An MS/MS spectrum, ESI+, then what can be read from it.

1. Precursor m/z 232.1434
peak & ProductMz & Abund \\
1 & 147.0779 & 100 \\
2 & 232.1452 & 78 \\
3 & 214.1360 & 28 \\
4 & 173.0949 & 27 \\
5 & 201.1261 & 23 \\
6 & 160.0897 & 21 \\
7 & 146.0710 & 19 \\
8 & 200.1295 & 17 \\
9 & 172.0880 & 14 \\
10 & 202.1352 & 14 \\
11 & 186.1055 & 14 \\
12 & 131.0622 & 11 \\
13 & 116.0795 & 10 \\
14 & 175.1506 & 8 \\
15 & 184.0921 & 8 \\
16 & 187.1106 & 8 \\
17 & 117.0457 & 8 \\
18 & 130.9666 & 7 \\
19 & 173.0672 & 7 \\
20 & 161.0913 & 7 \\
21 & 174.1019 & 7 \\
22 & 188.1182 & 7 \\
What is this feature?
Best ion formula, uncertain: C13H18N3O+. Retention time: 1.3 min.
Peak formulas, by exact mass: 117.0457: C7H5N2+ | 131.0622: C8H7N2+ | 146.0710: C8H8N3+ loss of C5H10O | 172.0880: C10H10N3+ loss of C3H8O | 174.1019: C10H12N3+ loss of C3H6O | 188.1182: C11H14N3+ loss of C2H4O | 202.1352: C12H16N3+ loss of CH2O | 214.1360: C13H16N3+ loss of H2O | 232.1452: C13H18N3O+ precursor

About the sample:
Mass spectrometer: impact
Preparation in this study: Sea surface water extracted on C18 or carbon solid phase; aerosol collected as sea spray; injections of 5-20 uL; reversed-phase LC on Bruker maXis Impact QTOF.
Extract: carbon solid-phase filter
Method: injection 20 uL
Material: sea surface water
Dataset: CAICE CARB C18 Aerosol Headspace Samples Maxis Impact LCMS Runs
Tags: CAICE
